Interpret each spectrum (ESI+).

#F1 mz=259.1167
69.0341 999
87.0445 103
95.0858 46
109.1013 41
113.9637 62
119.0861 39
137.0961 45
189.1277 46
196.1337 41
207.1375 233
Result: The ion is C12H19O6+. Estimated probability 0.94. RT = 468 s.
Assigned peaks: 137.0961 C9H13O+; 109.1013 C8H13+; 95.0858 C7H11+; 87.0445 C4H7O2+; 69.0341 C4H5O+

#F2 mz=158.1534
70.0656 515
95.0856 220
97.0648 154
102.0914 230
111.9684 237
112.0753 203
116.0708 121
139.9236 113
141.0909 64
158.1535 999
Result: The ion is C9H20NO+. Estimated probability 0.94. RT = 157 s.
Assigned peaks: 158.1535 C9H20NO+ precursor; 102.0914 C5H12NO+; 95.0856 C7H11+; 70.0656 C4H8N+

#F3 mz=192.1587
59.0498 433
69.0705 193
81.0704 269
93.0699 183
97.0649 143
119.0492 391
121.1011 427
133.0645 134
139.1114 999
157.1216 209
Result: C9H22NO3+; most likely C9H18O3 as [M+NH4]+. No structure assigned. Estimated probability 0.97. RT = 478 s.
Chance of each structure for C9H18O3 [M+NH4]+: 7-hydroxy pelargonic acid, CCC(O)CCCCCC(=O)O (0.05); 9-Hydroxynonanoic acid, O=C(O)CCCCCCCCO (0.05); 8-hydroxynonanoic acid, CC(O)CCCCCCC(=O)O (0.04); not listed (0.86)
Assigned peaks: 157.1216 C9H17O2+; 139.1114 C9H15O+; 121.1011 C9H13+; 97.0649 C6H9O+; 93.0699 C7H9+; 81.0704 C6H9+; 69.0705 C5H9+; 59.0498 C3H7O+

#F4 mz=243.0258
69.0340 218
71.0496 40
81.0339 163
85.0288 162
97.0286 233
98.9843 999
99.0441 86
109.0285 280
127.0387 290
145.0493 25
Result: The ion is C6H12O8P+. Class: Organooxygen compounds. Estimated probability 1.00. RT = 141 s.
Assigned peaks: 127.0387 C6H7O3+; 109.0285 C6H5O2+; 99.0441 C5H7O2+; 98.9843 H4O4P+; 97.0286 C5H5O2+; 85.0288 C4H5O2+; 81.0339 C5H5O+; 69.0340 C4H5O+

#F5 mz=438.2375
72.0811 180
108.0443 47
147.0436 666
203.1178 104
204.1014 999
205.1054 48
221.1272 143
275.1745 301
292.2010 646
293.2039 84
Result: [M+H]+ of C25H31N3O4. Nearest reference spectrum Dicoumaroyl Spermidine, C(CCNCCCCNC(=O)C=Cc1ccc(O)cc1)NC(=O)C=Cc1ccc(O)cc1; the fit is partial, so an isomer is as likely. RT = 440 s.
Assigned peaks: 292.2010 C16H26N3O2+; 275.1745 C16H23N2O2+; 221.1272 C12H17N2O2+; 204.1014 C12H14NO2+; 203.1178 C12H15N2O+; 147.0436 C9H7O2+; 72.0811 C4H10N+

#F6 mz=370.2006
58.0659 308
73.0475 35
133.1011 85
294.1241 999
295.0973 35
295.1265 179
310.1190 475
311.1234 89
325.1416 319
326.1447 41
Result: C22H28NO4+; most likely C22H28NO4 as [M]+. No structure assigned. Estimated probability 0.71. RT = 458 s.
Chance of each structure: COc1cc2ccc3c(CCN(C)C)cc(OC)c(OC)c3c2cc1OC as [M+H]+ (0.07); N-Methylglaucine, COc1cc2c(cc1OC)-c1c(OC)c(OC)cc3c1C(C2)[N+](C)(C)CC3 as [M]+ (0.06); O,O'-Dimethylmagnoflorine, COc1ccc2c(c1OC)-c1c(OC)c(OC)cc3c1C(C2)[N+](C)(C)CC3 as [M]+ (0.04); not listed (0.83)
Assigned peaks: 325.1416 C20H21O4+; 310.1190 C19H18O4+•; 294.1241 C19H18O3+•; 133.1011 C10H13+; 58.0659 C3H8N+

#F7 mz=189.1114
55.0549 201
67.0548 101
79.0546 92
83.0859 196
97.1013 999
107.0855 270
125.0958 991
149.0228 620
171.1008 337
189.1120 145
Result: Putatively Azelaic acid (C9H16O4, [M+H]+): O=C(O)CCCCCCCC(=O)O. RT = 478 s.
Assigned peaks: 189.1120 C9H17O4+ precursor; 171.1008 C9H15O3+; 125.0958 C8H13O+; 107.0855 C8H11+; 97.1013 C7H13+; 83.0859 C6H11+; 79.0546 C6H7+; 67.0548 C5H7+; 55.0549 C4H7+

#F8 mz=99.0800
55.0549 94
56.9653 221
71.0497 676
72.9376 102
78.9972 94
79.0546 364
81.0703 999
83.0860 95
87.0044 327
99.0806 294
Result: The ion is C6H11O+. Estimated probability 0.92. RT = 260 s.
Assigned peaks: 99.0806 C6H11O+ precursor; 81.0703 C6H9+; 71.0497 C4H7O+; 55.0549 C4H7+

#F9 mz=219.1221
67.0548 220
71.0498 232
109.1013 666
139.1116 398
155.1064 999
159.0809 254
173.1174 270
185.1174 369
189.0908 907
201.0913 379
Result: C10H19O5+; most likely C10H18O5 as [M+H]+. No structure assigned. Estimated probability 0.96. RT = 468 s.
Chance of each structure for C10H18O5 [M+H]+: 2-Hydroxydecanedioic acid, O=C(O)CCCCCCCC(O)C(=O)O (0.13); not listed (0.87)
Assigned peaks: 173.1174 C9H17O3+; 155.1064 C9H15O2+; 139.1116 C9H15O+; 109.1013 C8H13+; 71.0498 C4H7O+; 67.0548 C5H7+

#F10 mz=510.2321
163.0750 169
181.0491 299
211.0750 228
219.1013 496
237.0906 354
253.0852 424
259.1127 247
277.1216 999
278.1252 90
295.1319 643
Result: C25H36NO10+; most likely C25H32O10 as [M+NH4]+. No structure assigned. Estimated probability 0.98. RT = 458 s.
Assigned peaks: 277.1216 C19H17O2+; 259.1127 C19H15O+; 253.0852 C16H13O3+; 237.0906 C16H13O2+; 219.1013 C13H15O3+; 211.0750 C14H11O2+; 181.0491 C9H9O4+; 163.0750 C10H11O2+

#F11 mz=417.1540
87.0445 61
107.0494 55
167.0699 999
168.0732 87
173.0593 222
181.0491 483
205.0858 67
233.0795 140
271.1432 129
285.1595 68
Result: The ion is C22H25O8+. Estimated probability 0.99. RT = 474 s.
Chance of each structure for C22H26O9 [M+H-H2O]+: Ciwujiatone, COc1cc(C(=O)C2COC(c3cc(OC)c(O)c(OC)c3)C2CO)cc(OC)c1O (0.34); not listed (0.66)
Assigned peaks: 205.0858 C12H13O3+; 181.0491 C9H9O4+; 173.0593 C11H9O2+; 167.0699 C9H11O3+; 107.0494 C7H7O+; 87.0445 C4H7O2+

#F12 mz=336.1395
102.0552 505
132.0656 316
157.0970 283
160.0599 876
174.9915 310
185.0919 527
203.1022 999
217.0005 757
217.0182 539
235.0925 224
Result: The ion is C12H22N3O8+. Estimated probability 1.00. RT = 111 s.
Assigned peaks: 235.0925 C8H15N2O6+; 203.1022 C8H15N2O4+; 185.0919 C8H13N2O3+; 160.0599 C6H10NO4+; 157.0970 C7H13N2O2+; 132.0656 C5H10NO3+; 102.0552 C4H8NO2+

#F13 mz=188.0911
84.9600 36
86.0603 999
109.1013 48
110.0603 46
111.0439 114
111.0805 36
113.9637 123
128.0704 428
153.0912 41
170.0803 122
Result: The ion is C8H14NO4+. Estimated probability 1.00. RT = 134 s.
Assigned peaks: 170.0803 C8H12NO3+; 128.0704 C6H10NO2+; 111.0439 C6H7O2+; 110.0603 C6H8NO+; 86.0603 C4H8NO+

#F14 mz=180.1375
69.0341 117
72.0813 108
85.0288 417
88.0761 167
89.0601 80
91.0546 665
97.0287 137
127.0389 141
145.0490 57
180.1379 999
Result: The ion is C11H18NO+. Estimated probability 1.00. RT = 95 s.
Chance of each structure for C11H18NO [M]+: benzyl-(2-hydroxyethyl)-dimethylazanium, C[N+](C)(CCO)Cc1ccccc1 (0.18); not listed (0.82)
Assigned peaks: 180.1379 C11H18NO+ precursor; 91.0546 C7H7+; 88.0761 C4H10NO+; 72.0813 C4H10N+; 69.0341 C4H5O+

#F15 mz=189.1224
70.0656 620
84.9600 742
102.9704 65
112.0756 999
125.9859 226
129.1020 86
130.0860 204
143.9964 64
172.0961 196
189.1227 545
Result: C8H17N2O3+; most likely C8H16N2O3 as [M+H]+. No structure assigned. Estimated probability 0.91. RT = 79 s.
Chance of each structure for C8H16N2O3 [M+H]+: CC(=O)NCCCC(N)CC(=O)O (0.30); N-alpha-acetyllysine, CC(=O)NC(CCCCN)C(=O)O (0.11); not listed (0.59)
Assigned peaks: 189.1227 C8H17N2O3+ precursor; 172.0961 C8H14NO3+; 130.0860 C6H12NO2+; 129.1020 C6H13N2O+; 112.0756 C6H10NO+; 70.0656 C4H8N+

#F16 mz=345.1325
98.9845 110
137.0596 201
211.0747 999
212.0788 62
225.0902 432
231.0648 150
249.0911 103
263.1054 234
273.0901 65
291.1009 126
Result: C19H21O6+; most likely C19H20O6 as [M+H]+. No structure assigned. Estimated probability 0.93. RT = 465 s.
Chance of each structure for C19H20O6 [M+H]+: carpinontriol B, O=C1CCc2ccc(O)c(c2)-c2cc(ccc2O)CC(O)C(O)C1O (0.13); Carpinontriol A, O=C1CC(O)C(O)Cc2ccc(O)c(c2)-c2cc(ccc2O)CC1O (0.11); O=C1CC(O)Cc2ccc(O)c(c2)-c2cc(ccc2O)CC(O)C1O (0.04); not listed (0.72)
Assigned peaks: 291.1009 C19H15O3+; 273.0901 C19H13O2+; 263.1054 C18H15O2+; 249.0911 C17H13O2+; 231.0648 C13H11O4+; 225.0902 C15H13O2+; 211.0747 C14H11O2+; 137.0596 C8H9O2+

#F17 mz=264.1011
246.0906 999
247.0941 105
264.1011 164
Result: The ion is C17H14NO2+. Estimated probability 0.99. RT = 463 s.
Assigned peaks: 264.1011 C17H14NO2+ precursor; 246.0906 C17H12NO+

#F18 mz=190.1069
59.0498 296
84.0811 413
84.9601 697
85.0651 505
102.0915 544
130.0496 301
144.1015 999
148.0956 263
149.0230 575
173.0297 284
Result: The ion is C8H16NO4+. Estimated probability 1.00. RT = 123 s.
Assigned peaks: 144.1015 C7H14NO2+; 130.0496 C5H8NO3+; 102.0915 C5H12NO+; 85.0651 C5H9O+; 84.0811 C5H10N+; 59.0498 C3H7O+

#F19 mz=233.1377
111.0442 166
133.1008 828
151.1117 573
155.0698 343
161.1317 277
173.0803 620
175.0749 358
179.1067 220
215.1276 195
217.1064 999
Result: C11H21O5+; most likely C11H20O5 as [M+H]+. No structure assigned. Estimated probability 0.95. RT = 471 s.
Chance of each structure for C11H20O5 [M+H]+: 3-hydroxyundecanedioic acid, O=C(O)CCCCCCCC(O)CC(=O)O (0.14); not listed (0.86)
Assigned peaks: 217.1064 C10H17O5+; 215.1276 C11H19O4+; 179.1067 C11H15O2+; 173.0803 C8H13O4+; 155.0698 C8H11O3+; 151.1117 C10H15O+; 133.1008 C10H13+; 111.0442 C6H7O2+

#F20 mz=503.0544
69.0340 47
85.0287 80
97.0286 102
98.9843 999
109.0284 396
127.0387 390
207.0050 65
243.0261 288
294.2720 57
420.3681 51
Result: C12H25O17P2+; most likely C12H24O17P2 as [M+H]+. No structure assigned. Estimated probability 0.95. RT = 133 s.
Chance of each structure for C12H24O17P2 [M+H]+: O=P(O)(O)OCC1OC(OC2C(COP(=O)(O)O)OC(O)C(O)C2O)C(O)C(O)C1O (0.18); O=P(O)(O)OCC1OC(OC2OC(COP(=O)(O)O)C(O)C(O)C2O)C(O)C(O)C1O (0.10); O=P(O)(O)OCC1OC(OP(=O)(O)OCC2OC(O)C(O)C(O)C2O)C(O)C(O)C1O (0.09); O=C(COP(=O)(O)OCC(=O)C(O)C(O)C(O)COP(=O)(O)O)C(O)C(O)C(O)CO (0.09); O=P(O)(O)OC1C(O)C(O)C(O)C(O)C1OC1C(O)C(O)C(O)C(O)C1OP(=O)(O)O (0.05); not listed (0.49)
Assigned peaks: 243.0261 C6H12O8P+; 207.0050 C6H8O6P+; 127.0387 C6H7O3+; 109.0284 C6H5O2+; 98.9843 H4O4P+; 97.0286 C5H5O2+; 85.0287 C4H5O2+; 69.0340 C4H5O+

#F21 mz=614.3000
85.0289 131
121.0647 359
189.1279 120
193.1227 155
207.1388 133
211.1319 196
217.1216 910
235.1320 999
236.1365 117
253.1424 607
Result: C26H48NO15+; most likely C26H44O15 as [M+NH4]+. No structure assigned. Estimated probability 0.97. RT = 448 s.
Assigned peaks: 253.1424 C14H21O4+; 235.1320 C14H19O3+; 217.1216 C14H17O2+; 211.1319 C12H19O3+; 193.1227 C12H17O2+; 189.1279 C13H17O+; 121.0647 C8H9O+; 85.0289 C4H5O2+

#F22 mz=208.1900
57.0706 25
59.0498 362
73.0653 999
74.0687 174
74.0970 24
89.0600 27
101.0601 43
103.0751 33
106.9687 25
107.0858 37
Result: C10H26NO3+; most likely C10H22O3 as [M+NH4]+. No structure assigned. Class: Organooxygen compounds. Estimated probability 0.91. RT = 379 s.
Assigned peaks: 101.0601 C5H9O2+; 73.0653 C4H9O+; 59.0498 C3H7O+

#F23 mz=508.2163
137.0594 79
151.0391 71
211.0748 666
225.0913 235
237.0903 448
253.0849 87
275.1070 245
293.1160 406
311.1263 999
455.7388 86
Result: C25H34NO10+; most likely C25H30O10 as [M+NH4]+. No structure assigned. Estimated probability 0.94. RT = 462 s.
Assigned peaks: 311.1263 C19H19O4+; 275.1070 C19H15O2+; 253.0849 C16H13O3+; 237.0903 C16H13O2+; 225.0913 C15H13O2+; 211.0748 C14H11O2+; 151.0391 C8H7O3+; 137.0594 C8H9O2+

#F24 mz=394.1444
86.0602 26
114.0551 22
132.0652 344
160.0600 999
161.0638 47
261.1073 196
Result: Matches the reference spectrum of Pentetic acid. Formula C14H23N3O10, ion [M+H]+, structure O=C(O)CN(CCN(CC(=O)O)CC(=O)O)CCN(CC(=O)O)CC(=O)O. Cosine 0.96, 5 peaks. RT = 158 s.
Assigned peaks: 261.1073 C10H17N2O6+; 160.0600 C6H10NO4+; 132.0652 C5H10NO3+; 114.0551 C5H8NO2+; 86.0602 C4H8NO+

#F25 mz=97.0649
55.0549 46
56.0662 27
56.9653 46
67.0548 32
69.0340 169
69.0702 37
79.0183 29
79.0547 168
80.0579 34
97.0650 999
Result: The ion is C6H9O+. Estimated probability 1.00. RT = 226 s.
Assigned peaks: 97.0650 C6H9O+ precursor; 79.0547 C6H7+; 69.0702 C5H9+; 69.0340 C4H5O+; 67.0548 C5H7+; 55.0549 C4H7+

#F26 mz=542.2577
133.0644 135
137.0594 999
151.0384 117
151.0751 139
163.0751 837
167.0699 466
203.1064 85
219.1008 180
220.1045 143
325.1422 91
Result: C26H40NO11+; most likely C26H36O11 as [M+NH4]+. No structure assigned. Estimated probability 0.98. RT = 459 s.
Assigned peaks: 219.1008 C13H15O3+; 203.1064 C13H15O2+; 167.0699 C9H11O3+; 163.0751 C10H11O2+; 151.0751 C9H11O2+; 151.0384 C8H7O3+; 137.0594 C8H9O2+; 133.0644 C9H9O+

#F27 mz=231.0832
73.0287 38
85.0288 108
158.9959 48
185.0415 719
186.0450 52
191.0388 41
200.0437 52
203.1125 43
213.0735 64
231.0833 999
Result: C8H16NaO6+; most likely C8H16O6 as [M+Na]+. No structure assigned. Estimated probability 0.98. RT = 95 s.
Chance of each structure for C8H16O6 [M+Na]+: Eleutheroside C, CCOC1OC(CO)C(O)C(O)C1O (0.10); ethyl beta-fructopyranoside, CCOC1(CO)OCC(O)C(O)C1O (0.06); Ethyl alpha-fructofuranoside, CCOC1(CO)OC(CO)C(O)C1O (0.05); not listed (0.79)
Assigned peaks: 231.0833 C8H16NaO6+ precursor; 213.0735 C8H14NaO5+; 185.0415 C6H10NaO5+; 85.0288 C4H5O2+; 73.0287 C3H5O2+

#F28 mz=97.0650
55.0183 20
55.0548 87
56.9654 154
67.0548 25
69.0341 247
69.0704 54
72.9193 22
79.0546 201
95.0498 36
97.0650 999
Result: The ion is C6H9O+. Estimated probability 1.00. RT = 157 s.
Assigned peaks: 97.0650 C6H9O+ precursor; 79.0546 C6H7+; 69.0704 C5H9+; 69.0341 C4H5O+; 67.0548 C5H7+; 55.0548 C4H7+; 55.0183 C3H3O+

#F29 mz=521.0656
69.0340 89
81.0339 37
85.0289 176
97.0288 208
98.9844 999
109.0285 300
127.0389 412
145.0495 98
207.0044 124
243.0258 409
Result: The ion is C12H27O18P2+. Class: Organooxygen compounds. Estimated probability 0.99. RT = 131 s.
Assigned peaks: 243.0258 C6H12O8P+; 207.0044 C6H8O6P+; 145.0495 C6H9O4+; 127.0389 C6H7O3+; 109.0285 C6H5O2+; 98.9844 H4O4P+; 97.0288 C5H5O2+; 85.0289 C4H5O2+; 69.0340 C4H5O+

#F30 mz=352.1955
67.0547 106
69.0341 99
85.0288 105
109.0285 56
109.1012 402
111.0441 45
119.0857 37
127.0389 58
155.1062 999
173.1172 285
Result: C15H30NO8+; most likely C15H26O8 as [M+NH4]+. No structure assigned. Estimated probability 0.95. RT = 461 s.
Assigned peaks: 173.1172 C9H17O3+; 155.1062 C9H15O2+; 127.0389 C6H7O3+; 111.0441 C6H7O2+; 109.1012 C8H13+; 109.0285 C6H5O2+; 85.0288 C4H5O2+; 69.0341 C4H5O+; 67.0547 C5H7+

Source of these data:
Listed for the study as a whole: Bacteria, Fungi
Acquired on: Q Exactive Plus
Preparation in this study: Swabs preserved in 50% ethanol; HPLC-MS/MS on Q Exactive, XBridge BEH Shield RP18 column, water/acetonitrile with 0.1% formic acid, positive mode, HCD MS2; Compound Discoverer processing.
Material: building material coupon swab
Setting: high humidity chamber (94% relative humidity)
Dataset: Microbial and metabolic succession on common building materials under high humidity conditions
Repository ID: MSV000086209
